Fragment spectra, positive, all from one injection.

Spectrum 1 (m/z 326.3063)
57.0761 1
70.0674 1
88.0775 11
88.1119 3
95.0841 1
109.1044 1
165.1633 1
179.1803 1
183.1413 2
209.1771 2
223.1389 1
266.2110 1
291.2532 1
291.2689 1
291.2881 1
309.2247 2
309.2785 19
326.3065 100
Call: Ion formula C20H40NO2+; adduct and structure open. Retention 180 s.
Peaks: m/z 326.3065 C20H40NO2+ precursor; m/z 309.2785 C20H37O2+ (loss of NH3); m/z 88.1119 C5H14N+

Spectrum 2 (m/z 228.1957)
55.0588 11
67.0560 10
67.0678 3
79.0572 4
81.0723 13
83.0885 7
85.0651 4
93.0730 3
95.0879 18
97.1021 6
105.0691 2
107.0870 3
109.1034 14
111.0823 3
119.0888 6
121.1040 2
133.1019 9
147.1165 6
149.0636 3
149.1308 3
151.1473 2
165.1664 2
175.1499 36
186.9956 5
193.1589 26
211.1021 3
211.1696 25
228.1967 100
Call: Ion formula C13H26NO2+; adduct and structure open. Likely class: Fatty Acyls. Retention 195 s.
Peaks: m/z 228.1967 C13H26NO2+ precursor; m/z 211.1696 C13H23O2+ (loss of NH3); m/z 193.1589 C13H21O+ (loss of H2O + NH3); m/z 175.1499 C13H19+ (loss of 2 H2O + NH3); m/z 147.1165 C11H15+ (loss of C2H11NO2); m/z 133.1019 C10H13+ (loss of C3H13NO2); m/z 107.0870 C8H11+ (loss of C5H15NO2); m/z 97.1021 C7H13+ (loss of C6H13NO2); m/z 85.0651 C5H9O+ (loss of C8H17NO)

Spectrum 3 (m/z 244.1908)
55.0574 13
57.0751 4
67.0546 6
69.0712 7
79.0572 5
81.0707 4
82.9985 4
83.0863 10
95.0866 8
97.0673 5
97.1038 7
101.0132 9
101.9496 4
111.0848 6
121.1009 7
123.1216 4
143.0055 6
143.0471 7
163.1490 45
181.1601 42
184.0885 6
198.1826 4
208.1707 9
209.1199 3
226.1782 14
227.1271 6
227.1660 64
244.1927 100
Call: Ion formula C13H26NO3+; adduct and structure open. Retention 196 s.
Peaks: m/z 244.1927 C13H26NO3+ precursor; m/z 227.1660 C13H23O3+ (loss of NH3); m/z 208.1707 C13H22NO+ (loss of 2 H2O); m/z 181.1601 C12H21O+ (loss of CH5NO2); m/z 163.1490 C12H19+ (loss of CH7NO3); m/z 121.1009 C9H13+ (loss of C4H13NO3); m/z 95.0866 C7H11+ (loss of C6H15NO3); m/z 83.0863 C6H11+ (loss of C7H15NO3); m/z 81.0707 C6H9+ (loss of C7H17NO3); m/z 69.0712 C5H9+ (loss of C8H17NO3); m/z 67.0546 C5H7+ (loss of C8H19NO3)
Chance of each structure for C13H25NO3 [M+H]+: 13-amino-13-oxotridecanoic acid, NC(=O)CCCCCCCCCCCC(=O)O (in silico) (0.11); something else (0.89)

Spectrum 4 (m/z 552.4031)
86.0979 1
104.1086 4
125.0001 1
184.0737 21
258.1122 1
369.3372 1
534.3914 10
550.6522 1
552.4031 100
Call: [M+H]+ of LPC 20:0, C28H58NO7P (rule-based lipid annotation). Retention 201 s.
Peaks: m/z 552.4031 C28H59NO7P+ precursor; m/z 534.3914 C28H57NO6P+ (loss of H2O); m/z 369.3372 C23H45O3+ (loss of C5H14NO4P); m/z 184.0737 C5H15NO4P+; m/z 125.0001 C2H6O4P+

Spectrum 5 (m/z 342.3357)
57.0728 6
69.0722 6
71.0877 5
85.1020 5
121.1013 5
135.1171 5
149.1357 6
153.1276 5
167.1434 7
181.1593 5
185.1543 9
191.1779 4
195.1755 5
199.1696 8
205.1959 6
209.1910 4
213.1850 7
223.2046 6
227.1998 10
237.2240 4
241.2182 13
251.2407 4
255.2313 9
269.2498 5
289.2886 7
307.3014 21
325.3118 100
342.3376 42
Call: Ion formula C21H44NO2+; adduct and structure open. Retention 219 s.
Peaks: m/z 342.3376 C21H44NO2+ precursor; m/z 325.3118 C21H41O2+ (loss of NH3); m/z 307.3014 C21H39O+ (loss of H2O + NH3); m/z 289.2886 C21H37+ (loss of 2 H2O + NH3); m/z 269.2498 C17H33O2+ (loss of C4H11N); m/z 255.2313 C16H31O2+ (loss of C5H13N); m/z 241.2182 C15H29O2+ (loss of C6H15N); m/z 227.1998 C14H27O2+ (loss of C7H17N); m/z 213.1850 C13H25O2+ (loss of C8H19N); m/z 199.1696 C12H23O2+ (loss of C9H21N); m/z 185.1543 C11H21O2+ (loss of C10H23N); m/z 181.1593 C12H21O+ (loss of C9H23NO); m/z 167.1434 C11H19O+ (loss of C10H25NO); m/z 153.1276 C10H17O+ (loss of C11H27NO); m/z 135.1171 C10H15+; m/z 121.1013 C9H13+; m/z 85.1020 C6H13+
Chance of each structure for C21H40O2 [M+NH4]+: 10-[(1R,2S)-2-octylcyclopropyl]decanoic acid, CCCCCCCCC1CC1CCCCCCCCCC(=O)O (0.10); something else (0.90)

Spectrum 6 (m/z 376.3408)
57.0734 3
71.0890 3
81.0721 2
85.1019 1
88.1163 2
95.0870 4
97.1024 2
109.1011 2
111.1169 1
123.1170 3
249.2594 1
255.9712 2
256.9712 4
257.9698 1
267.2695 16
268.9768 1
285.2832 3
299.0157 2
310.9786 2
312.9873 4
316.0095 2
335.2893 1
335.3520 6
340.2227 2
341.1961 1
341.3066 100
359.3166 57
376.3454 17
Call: C21H46NO4+; most likely C21H42O4 as [M+NH4]+. No structure assigned. Likely class: Glycerolipids. Retention 219 s.
Peaks: m/z 376.3454 C21H46NO4+ precursor; m/z 359.3166 C21H43O4+ (loss of NH3); m/z 341.3066 C21H41O3+ (loss of H2O + NH3); m/z 267.2695 C18H35O+ (loss of C3H11NO3)

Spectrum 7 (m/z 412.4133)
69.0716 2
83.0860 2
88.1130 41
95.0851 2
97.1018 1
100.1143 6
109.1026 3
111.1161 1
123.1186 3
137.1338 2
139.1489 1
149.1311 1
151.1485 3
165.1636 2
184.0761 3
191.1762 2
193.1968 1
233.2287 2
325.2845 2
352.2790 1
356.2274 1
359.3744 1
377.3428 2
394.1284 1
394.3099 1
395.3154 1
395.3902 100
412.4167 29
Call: Ion formula C26H54NO2+; adduct and structure open. Likely class: Fatty Acyls. Retention 220 s.
Peaks: m/z 412.4167 C26H54NO2+ precursor; m/z 395.3902 C26H51O2+ (loss of NH3)

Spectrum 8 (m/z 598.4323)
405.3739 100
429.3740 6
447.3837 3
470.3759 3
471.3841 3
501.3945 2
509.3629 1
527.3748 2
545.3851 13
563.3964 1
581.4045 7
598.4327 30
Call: C33H60NO8+; most likely C33H56O8 as [M+NH4]+. No structure assigned. Retention 223 s.
Peaks: m/z 598.4327 C33H60NO8+ precursor; m/z 581.4045 C33H57O8+ (loss of NH3); m/z 545.3851 C33H53O6+ (loss of 2 H2O + NH3); m/z 429.3740 C29H49O2+ (loss of C4H11NO6); m/z 405.3739 C27H49O2+ (loss of C6H11NO6)
Chance of each structure for C33H56O8 [M+NH4]+: CCCCCCCCCCCCCCCCCCCCCc1cc(O)cc(OC2OC(C(=O)O)C(O)C(O)C2O)c1 (in silico) (0.21); something else (0.79)

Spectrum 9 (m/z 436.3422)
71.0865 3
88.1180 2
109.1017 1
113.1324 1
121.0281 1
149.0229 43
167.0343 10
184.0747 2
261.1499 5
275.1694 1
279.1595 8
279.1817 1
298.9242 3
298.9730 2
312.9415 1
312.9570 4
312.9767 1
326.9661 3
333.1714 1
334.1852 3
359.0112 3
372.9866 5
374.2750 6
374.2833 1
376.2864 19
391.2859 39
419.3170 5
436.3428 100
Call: Ion formula C26H46NO4+; adduct and structure open. Likely class: Benzene and substituted derivatives. Retention 266 s.
Peaks: m/z 436.3428 C26H46NO4+ precursor; m/z 419.3170 C26H43O4+ (loss of NH3); m/z 391.2859 C24H39O4+ (loss of C2H7N); m/z 376.2864 C23H38NO3+ (loss of C3H8O); m/z 279.1595 C16H23O4+ (loss of C10H23N); m/z 167.0343 C8H7O4+; m/z 149.0229 C8H5O3+; m/z 71.0865 C5H11+

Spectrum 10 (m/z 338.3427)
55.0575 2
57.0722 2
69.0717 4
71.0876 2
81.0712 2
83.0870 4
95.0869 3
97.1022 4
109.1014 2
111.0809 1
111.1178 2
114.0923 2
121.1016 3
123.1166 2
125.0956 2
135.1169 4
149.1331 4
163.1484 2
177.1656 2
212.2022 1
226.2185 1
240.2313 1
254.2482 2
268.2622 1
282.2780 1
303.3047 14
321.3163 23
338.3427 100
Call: Ion formula C22H44NO+; adduct and structure open. Retention 268 s.
Peaks: m/z 338.3427 C22H44NO+ precursor; m/z 321.3163 C22H41O+ (loss of NH3); m/z 303.3047 C22H39+ (loss of H2O + NH3); m/z 254.2482 C16H32NO+ (loss of C6H12); m/z 226.2185 C14H28NO+ (loss of C8H16); m/z 212.2022 C13H26NO+ (loss of C9H18); m/z 177.1656 C13H21+ (loss of C9H23NO); m/z 163.1484 C12H19+ (loss of C10H25NO); m/z 149.1331 C11H17+ (loss of C11H27NO); m/z 135.1169 C10H15+; m/z 125.0956 C8H13O+; m/z 123.1166 C9H15+; m/z 121.1016 C9H13+; m/z 114.0923 C6H12NO+; m/z 111.1178 C8H15+; m/z 111.0809 C7H11O+; m/z 109.1014 C8H13+; m/z 97.1022 C7H13+; m/z 95.0869 C7H11+; m/z 81.0712 C6H9+

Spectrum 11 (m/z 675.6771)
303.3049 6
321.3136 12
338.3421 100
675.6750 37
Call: Ion formula C44H87N2O2+; adduct and structure open. Likely class: Fatty Acyls. Retention 269 s.
Peaks: m/z 675.6750 C44H87N2O2+ precursor; m/z 338.3421 C22H44NO+; m/z 303.3049 C22H39+

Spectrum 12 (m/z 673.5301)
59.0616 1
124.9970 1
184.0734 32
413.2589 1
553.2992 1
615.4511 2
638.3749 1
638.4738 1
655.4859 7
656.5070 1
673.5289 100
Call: Level 3: SM 32:2;O2 | C37H73N2O6P | [M+H]+. Sum composition; the individual chains are not resolved. Retention 274 s.
Peaks: m/z 673.5289 C37H74N2O6P+ precursor; m/z 615.4511 C33H64N2O6P+ (loss of C4H10); m/z 184.0734 C5H15NO4P+

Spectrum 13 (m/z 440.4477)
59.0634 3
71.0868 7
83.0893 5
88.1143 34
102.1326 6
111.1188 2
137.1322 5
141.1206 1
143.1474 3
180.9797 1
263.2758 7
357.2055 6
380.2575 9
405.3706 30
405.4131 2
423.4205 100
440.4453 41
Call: Ion formula C28H58NO2+; adduct and structure open. Retention 283 s.
Peaks: m/z 440.4453 C28H58NO2+ precursor; m/z 423.4205 C28H55O2+ (loss of NH3); m/z 137.1322 C10H17+; m/z 71.0868 C5H11+
Chance of each structure for C28H54O2 [M+NH4]+: tetracosyl 2-methylprop-2-enoate, C=C(C)C(=O)OCCCCCCCCCCCCCCCCCCCCCCCC (0.05); cyclohexyl docosanoate, CCCCCCCCCCCCCCCCCCCCCC(=O)OC1CCCCC1 (0.03); 2-decylpentadecyl prop-2-enoate, C=CC(=O)OCC(CCCCCCCCCC)CCCCCCCCCCCCC (0.03); [(Z)-octadec-9-enyl] decanoate, CCCCCCCCC=CCCCCCCCCOC(=O)CCCCCCCCC (0.03); something else (0.86)

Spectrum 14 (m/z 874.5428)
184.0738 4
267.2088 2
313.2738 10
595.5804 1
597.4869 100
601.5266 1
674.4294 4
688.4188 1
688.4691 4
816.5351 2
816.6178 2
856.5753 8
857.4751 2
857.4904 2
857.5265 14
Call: PI 36:5, C45H77O13P, [M+NH4]+; phosphatidylinositol by its class-specific fragments. Retention 285 s.
Peaks: m/z 857.5265 C45H78O13P+ (loss of NH3); m/z 313.2738 C19H37O3+

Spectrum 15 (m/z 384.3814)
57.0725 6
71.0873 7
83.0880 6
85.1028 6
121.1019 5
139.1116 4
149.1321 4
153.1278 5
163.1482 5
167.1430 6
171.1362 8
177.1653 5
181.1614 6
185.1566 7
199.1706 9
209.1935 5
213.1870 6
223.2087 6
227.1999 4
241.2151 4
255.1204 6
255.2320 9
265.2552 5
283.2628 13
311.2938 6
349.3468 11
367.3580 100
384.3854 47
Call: Ion formula C24H50NO2+; adduct and structure open. Likely class: Fatty Acyls. Retention 286 s.
Peaks: m/z 384.3854 C24H50NO2+ precursor; m/z 367.3580 C24H47O2+ (loss of NH3); m/z 349.3468 C24H45O+ (loss of H2O + NH3); m/z 311.2938 C20H39O2+ (loss of C4H11N); m/z 283.2628 C18H35O2+ (loss of C6H15N); m/z 255.2320 C16H31O2+ (loss of C8H19N); m/z 227.1999 C14H27O2+ (loss of C10H23N); m/z 213.1870 C13H25O2+ (loss of C11H25N); m/z 199.1706 C12H23O2+ (loss of C12H27N); m/z 177.1653 C13H21+; m/z 167.1430 C11H19O+; m/z 163.1482 C12H19+; m/z 153.1278 C10H17O+; m/z 139.1116 C9H15O+; m/z 121.1019 C9H13+

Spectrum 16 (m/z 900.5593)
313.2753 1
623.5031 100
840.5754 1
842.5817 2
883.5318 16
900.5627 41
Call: [M+NH4]+ of PI 38:6, C47H79O13P (rule-based lipid annotation). Retention 303 s.
Peaks: m/z 900.5627 C47H83NO13P+ precursor; m/z 883.5318 C47H80O13P+ (loss of NH3)

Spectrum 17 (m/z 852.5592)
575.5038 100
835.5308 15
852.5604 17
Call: C43H83NO13P+; most likely C43H79O13P as [M+NH4]+. No structure assigned. Likely class: Glycerophospholipids. Retention 307 s.
Peaks: m/z 852.5604 C43H83NO13P+ precursor; m/z 835.5308 C43H80O13P+ (loss of NH3); m/z 575.5038 C37H67O4+

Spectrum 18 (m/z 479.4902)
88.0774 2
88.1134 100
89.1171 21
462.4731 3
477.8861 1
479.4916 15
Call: C31H63N2O+; most likely C31H62N2O as [M+H]+. No structure assigned. Likely class: Fatty Acyls. Retention 309 s.
Peaks: m/z 479.4916 C31H63N2O+ precursor; m/z 88.1134 C5H14N+
Chance of each structure for C31H62N2O [M+H]+: CCCCCCCCCCCCCCCCCCCCCC(=O)NC1CC(C)(C)NC(C)(C)C1 (in silico) (0.22); something else (0.78)

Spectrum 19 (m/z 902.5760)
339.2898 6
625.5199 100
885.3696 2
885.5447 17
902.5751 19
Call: C47H85NO13P+; most likely C47H81O13P as [M+NH4]+. No structure assigned. Likely class: Glycerophospholipids. Retention 313 s.
Peaks: m/z 902.5751 C47H85NO13P+ precursor; m/z 339.2898 C21H39O3+

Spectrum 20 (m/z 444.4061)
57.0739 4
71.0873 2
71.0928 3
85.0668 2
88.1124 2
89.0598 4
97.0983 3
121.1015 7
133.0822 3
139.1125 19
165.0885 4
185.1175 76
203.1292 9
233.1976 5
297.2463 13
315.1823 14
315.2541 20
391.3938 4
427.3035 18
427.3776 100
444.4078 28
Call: C26H54NO4+; most likely C26H50O4 as [M+NH4]+. No structure assigned. Likely class: Fatty Acyls. Retention 319 s.
Peaks: m/z 444.4078 C26H54NO4+ precursor; m/z 427.3776 C26H51O4+ (loss of NH3); m/z 315.2541 C18H35O4+ (loss of C8H19N); m/z 203.1292 C10H19O4+; m/z 185.1175 C10H17O3+; m/z 139.1125 C9H15O+; m/z 121.1015 C9H13+
Chance of each structure for C26H50O4 [M+NH4]+: Dioctyl sebacate, CCCCCCCCOC(=O)CCCCCCCCC(=O)OCCCCCCCC (0.30); bis(6-methylheptyl) decanedioate, CC(C)CCCCCOC(=O)CCCCCCCCC(=O)OCCCCCC(C)C (0.04); bis (2ethylhexyl) sebacate, CCCCC(CC)COC(=O)CCCCCCCCC(=O)OCC(CC)CCCC (0.03); something else (0.63)

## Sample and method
Organism or sample type: Mus musculus
This injection: enos background: +/+; health: control; genotype: db/m; material: plasma
Data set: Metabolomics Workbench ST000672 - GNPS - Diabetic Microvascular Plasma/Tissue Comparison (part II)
